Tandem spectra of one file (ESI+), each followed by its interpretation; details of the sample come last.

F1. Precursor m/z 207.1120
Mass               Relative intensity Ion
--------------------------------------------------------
118.0657           0.043              C8H8N+ (C3H7NO2 lost)
135.0905           0.052              C8H11N2+ (C3H4O2 lost)
146.0842           0.208
147.0921           0.077              C9H11N2+ (C2H4O2 lost)
161.1064           1.000              C10H13N2+ (CH2O2 lost)
162.1118           0.172
207.1111           0.379              C11H15N2O2+ precursor
Interpretation: Likely formula C11H14N2O2 ([M+H]+, ion C11H15N2O2+). Observed at 2.7 min.

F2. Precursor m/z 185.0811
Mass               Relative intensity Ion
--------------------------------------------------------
89.0380            0.091              C7H5+ (C3H4N4 lost)
90.0334            0.086              C6H4N+ (C4H5N3 lost)
102.0323           0.017              C7H4N+ (C3H5N3 lost)
116.0477           0.027              C8H6N+ (C2H3N3 lost)
117.0438           0.261              C7H5N2+ (C3H4N2 lost)
118.0499           0.025
129.0433           0.161              C8H5N2+ (C2H4N2 lost)
130.0392           0.053              C7H4N3+ (C3H5N lost)
135.0543           0.027
144.0547           0.309              C8H6N3+ (C2H3N lost)
145.0608           0.072
155.0593           0.022
156.0665           0.036
185.0810           1.000              C10H9N4+ precursor
Interpretation: Ion formula C10H9N4+; adduct and structure open. Likely class: Diazanaphthalenes. Observed at 3.1 min.

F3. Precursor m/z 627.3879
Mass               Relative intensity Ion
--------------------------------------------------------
159.0909           0.103              C10H11N2+
180.0997           0.142              C10H14NO2+
187.0839           0.090
200.1433           0.050              C14H18N+
227.1530           0.048              C15H19N2+
229.1536           1.000              C11H21N2O3+
230.1577           0.175
255.1502           0.094
272.1755           0.749              C16H22N3O+
273.1774           0.171
300.1689           0.392              C17H22N3O2+
301.1710           0.137
303.1708           0.204
328.2231           0.155
343.1658           0.053
344.1734           0.090              C22H22N3O+
399.2416           0.060
468.2480           0.184
470.2633           0.054
593.3337           0.153
594.3367           0.065
624.0364           0.212
Interpretation: Likely formula C33H50N6O6 ([M+H]+, ion C33H51N6O6+). Likely class: Polypeptides. Observed at 4.2 min.

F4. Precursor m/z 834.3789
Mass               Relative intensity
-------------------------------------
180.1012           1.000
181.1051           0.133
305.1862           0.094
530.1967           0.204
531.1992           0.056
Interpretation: Unknown. Observed at 4.3 min.

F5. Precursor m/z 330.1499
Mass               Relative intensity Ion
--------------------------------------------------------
70.0650            0.073              C4H8N+
109.0446           0.089              C7H6F+ fluorobenzyl
123.0437           0.062
123.0592           0.134              C8H8F+
135.0586           0.119              C9H8F+ (C10H13NO3 lost)
136.0661           0.051
147.0604           0.037              C10H8F+ (C9H13NO3 lost)
148.0675           0.046
151.0372           0.234              C8H7O3+ (*COc1ccc2c(c1)OCO2)
161.0755           0.082              C11H10F+ (C8H11NO3 lost)
163.0905           0.286              C11H12F+ (C8H9NO3 lost)
178.1020           0.126              C11H13FN+ (*C1CNCCC1c1ccc(F)cc1)
192.1176           0.853              C12H15FN+ (*CC1CNCCC1c1ccc(F)cc1)
193.1220           0.107
330.1495           1.000              C19H21FNO3+ precursor
Interpretation: [M+H]+ of C19H20FNO3: Paroxetine, Fc1ccc(C2CCNCC2COc2ccc3c(c2)OCO3)cc1. Likely class: Piperidines. Observed at 4.3 min.
Ranked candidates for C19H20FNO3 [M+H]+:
- Paroxetine, Fc1ccc(C2CCNCC2COc2ccc3c(c2)OCO3)cc1 (1.00)
- other (0.00)

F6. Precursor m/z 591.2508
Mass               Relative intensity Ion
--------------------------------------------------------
266.0967           0.201
292.1195           0.053
308.1444           0.242
309.1468           0.075
343.1662           0.096
344.1729           0.087
345.1779           0.058
378.1503           0.043
396.1637           0.099
397.1644           0.047
438.2104           0.105
439.2084           0.059
456.2185           1.000
457.2224           0.293
470.2612           0.068              C31H36NO3+ (C2FNO4 lost)
482.1969           0.099
483.2013           0.044
591.2544           0.054
Interpretation: Likely formula C33H35FN2O7 ([M+H]+, ion C33H36FN2O7+). Likely class: Pyrroles. Observed at 4.4 min.

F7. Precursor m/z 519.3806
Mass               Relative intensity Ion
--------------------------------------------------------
84.0816            0.049              C5H10N+
107.0826           0.026
129.1018           0.094              C6H13N2O+
130.0851           0.126              C6H12NO2+
145.0997           0.055              C11H13+
147.1119           0.177              C6H15N2O2+
149.1332           0.025
161.1302           0.027              C12H17+
180.1008           0.036              C10H14NO2+
199.1485           0.033              C15H19+
201.1617           0.029              C15H21+
213.1686           0.023
215.1811           0.028
309.2571           0.200              C23H33+
310.2612           0.054
337.2530           0.059
355.2641           0.071              C24H35O2+ (C6H16N2O3 lost)
356.2635           0.027
479.2033           0.041
501.3751           0.054
502.3703           0.029
519.3794           1.000              C30H51N2O5+ precursor
Interpretation: Likely formula C30H50N2O5 ([M+H]+, ion C30H51N2O5+). Observed at 4.4 min.
Ranked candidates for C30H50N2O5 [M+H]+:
- CC(CCC(=O)NC(CCCCN)C(=O)O)C1CCC2C3CCC4CC(O)CCC4(C)C3CC(=O)C12C (in silico) (0.08)
- CC(CCC(=O)NC(CCCCN)C(=O)O)C12CCC3C4C(O)CC5CC(O)CCC5(C)C4CCC31C2 (0.07)
- CC(=CCC(=O)NC(CCCCN)C(=O)O)C1CCC2C3C(O)CC4CC(O)CCC4(C)C3CCC12C (in silico) (0.03)
- other (0.82)

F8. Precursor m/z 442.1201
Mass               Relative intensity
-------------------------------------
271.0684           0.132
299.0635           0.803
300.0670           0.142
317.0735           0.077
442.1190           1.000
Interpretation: Dolutegravir, C20H19F2N3O5, [M+Na]+, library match (level 2). SMILES CC1CCOC2Cn3cc(C(=O)NCc4ccc(F)cc4F)c(=O)c(O)c3C(=O)N12. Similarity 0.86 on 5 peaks. Observed at 4.6 min.

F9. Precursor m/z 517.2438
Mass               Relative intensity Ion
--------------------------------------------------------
95.0483            0.283              C6H7O+
157.1001           0.240              C12H13+
159.0801           0.228              C11H11O+
171.0806           0.203              C12H11O+
171.1164           0.239              C13H15+
173.0952           0.331              C12H13O+
185.0955           1.000              C13H13O+
187.1115           0.237              C13H15O+
197.0954           0.237              C14H13O+
199.1108           0.490              C14H15O+
211.1102           0.232              C15H15O+
223.1120           0.255              C16H15O+
237.1274           0.326              C17H17O+
245.1169           0.511              C15H17O3+
263.1422           0.193              C19H19O+
283.1323           0.247              C18H19O3+
333.1844           0.342              C23H25O2+ (C5H12O7 lost)
351.1953           0.370
361.1809           0.205              C17H29O8+ (C11H8O lost)
379.1895           0.350
397.2007           0.214              C24H29O5+ (C4H8O4 lost)
439.2126           0.212              C26H31O6+ (C2H6O3 lost)
Interpretation: Likely formula C28H36O9 ([M+H]+, ion C28H37O9+). Observed at 4.8 min.

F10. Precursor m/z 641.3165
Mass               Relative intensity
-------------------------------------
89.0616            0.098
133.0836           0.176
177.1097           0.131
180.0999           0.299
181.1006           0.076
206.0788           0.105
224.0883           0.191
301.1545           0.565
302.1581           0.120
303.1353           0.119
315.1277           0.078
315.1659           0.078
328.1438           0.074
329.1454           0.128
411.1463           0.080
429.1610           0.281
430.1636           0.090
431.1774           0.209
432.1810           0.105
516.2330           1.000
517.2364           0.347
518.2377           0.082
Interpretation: Unassigned. Observed at 4.9 min.

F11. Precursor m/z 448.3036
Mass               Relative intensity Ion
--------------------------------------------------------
107.0841           0.119              C8H11+
119.0843           0.117              C9H11+
145.0993           0.408              C11H13+
149.1272           0.106
159.1162           0.131              C12H15+
161.1315           0.123              C12H17+
199.1466           0.172              C15H19+
213.1609           0.118              C16H21+
215.1788           0.134              C16H23+
227.1794           0.120              C17H23+
309.2557           1.000              C23H33+ (C3H9NO5 lost)
310.2606           0.222
319.2390           0.120              C24H31+ (C2H11NO5 lost)
337.2508           0.277              C24H33O+ (C2H9NO4 lost)
341.2439           0.114              C23H33O2+ (C3H9NO3 lost)
346.1938           0.139
355.2609           0.467              C24H35O2+ (C2H7NO3 lost)
356.2666           0.162
373.2688           0.113              C24H37O3+ (C2H5NO2 lost)
412.2833           0.115              C26H38NO3+ (2 H2O lost)
429.2988           0.117
448.3016           0.106              C26H42NO5+ precursor
Interpretation: Ion formula C26H42NO5+; adduct and structure open. Likely class: Steroids and steroid derivatives. Observed at 5.0 min.

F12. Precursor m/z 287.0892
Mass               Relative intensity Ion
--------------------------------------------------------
133.0631           0.169              C9H9O+ (C7H6O4 lost)
153.0166           1.000              C7H5O4+ (C9H10O lost)
154.0202           0.073
161.0583           0.387              C10H9O2+ (C6H6O3 lost)
287.0893           0.109              C16H15O5+ precursor
Interpretation: Putatively isosakuranetin (C16H14O5, [M+H]+): COc1ccc(C2CC(=O)c3c(O)cc(O)cc3O2)cc1. Belongs to Phenylpropanoids and polyketides > Flavonoids. Observed at 5.1 min.

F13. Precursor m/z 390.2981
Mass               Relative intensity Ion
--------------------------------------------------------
95.0834            0.111              C7H11+
105.0677           0.157              C8H9+
133.0993           0.262              C10H13+
145.1003           0.269              C11H13+
147.1151           0.297              C11H15+
149.1311           0.154              C11H17+
159.1145           0.286              C12H15+
161.1293           0.181
171.1134           0.147
173.1307           0.157              C13H17+
199.1458           0.127              C15H19+ (C9H21NO3 lost)
207.1355           0.114              C13H19O2+ (C11H21NO lost)
211.1500           0.121
213.1609           0.356              C16H21+ (C8H19NO3 lost)
227.1802           0.117
241.1969           0.129
245.1550           0.110
261.1859           0.132
309.2567           0.209              C23H33+ (CH7NO3 lost)
337.2542           0.171
355.2625           1.000              C24H35O2+ (H2O + NH3 lost)
356.2635           0.367
Interpretation: Ion formula C24H40NO3+; adduct and structure open. Likely class: Steroids and steroid derivatives. Observed at 5.1 min.
Ranked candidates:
- CC(CCC(=O)O)C1CCC2C3=CCC4CCCCC4(C)C3CC(=O)C21C as [M+NH4]+ (in silico) (0.07)
- CC(CCC(=O)O)C1CCC2C3CCC4CC(N)CCC4(C)C3CC(=O)C12C as [M+H]+ (in silico) (0.03)
- other (0.90)

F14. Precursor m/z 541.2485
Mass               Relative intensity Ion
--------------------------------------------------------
250.1001           0.490              C17H13FN+
251.1035           0.077
276.0814           0.172
276.1144           0.311              C19H15FN+
277.1227           0.048
292.1486           0.466              C20H19FN+
293.1524           0.142
302.0946           0.049
318.1313           0.122
319.1272           0.044              C21H19O3+
320.1428           0.046
362.1513           0.133
370.1205           0.049              C24H17FNO2+ (C9H17NO2 lost)
380.1642           0.439
381.1640           0.129
404.1953           0.048
422.2111           1.000
423.2150           0.373
424.2145           0.046
430.1778           0.105
448.1904           0.565
449.1972           0.229
Interpretation: Ion formula C33H34FN2O4+; adduct and structure open. Likely class: Pyrroles. Observed at 6.1 min.

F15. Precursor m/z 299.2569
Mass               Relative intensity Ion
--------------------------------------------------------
69.0686            0.139              C5H9+
71.0850            0.292              C5H11+
79.0536            0.215              C6H7+
81.0692            0.712              C6H9+
83.0848            0.161              C6H11+
91.0537            0.113              C7H7+
95.0849            0.588              C7H11+
97.1001            0.189              C7H13+
105.0696           0.219              C8H9+ (C10H26O3 lost)
107.0848           0.291              C8H11+ (C10H24O3 lost)
109.1002           0.410              C8H13+ (C10H22O3 lost)
119.0833           0.186              C9H11+ (C9H24O3 lost)
121.0992           0.133              C9H13+ (C9H22O3 lost)
123.1158           0.526              C9H15+ (C9H20O3 lost)
133.0988           0.158              C10H13+ (C8H22O3 lost)
135.1160           0.103              C10H15+ (C8H20O3 lost)
137.1310           0.120              C10H17+ (C8H18O3 lost)
141.1260           1.000              C9H17O+ (C9H18O2 lost)
147.1151           0.205              C11H15+ (C7H20O3 lost)
169.1556           0.103              C11H21O+ (C7H14O2 lost)
235.2399           0.109              C17H31+ (CH2O2 + H2O lost)
253.2518           0.136              C17H33O+ (CH2O2 lost)
Interpretation: Ion formula C18H35O3+; adduct and structure open. Likely class: Fatty Acyls. Observed at 7.2 min.

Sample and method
Organism: Homo sapiens
Mass spectrometer: maXis
Preparation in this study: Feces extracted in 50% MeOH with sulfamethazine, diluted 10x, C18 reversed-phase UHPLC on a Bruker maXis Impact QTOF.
Run details: method: C18 RP-UHPLC, Bruker maXis Impact; material: feces; extract: 50% methanol; clinical group: HIV infection with opioid and methamphetamine addiction; treatment: no buffer
Data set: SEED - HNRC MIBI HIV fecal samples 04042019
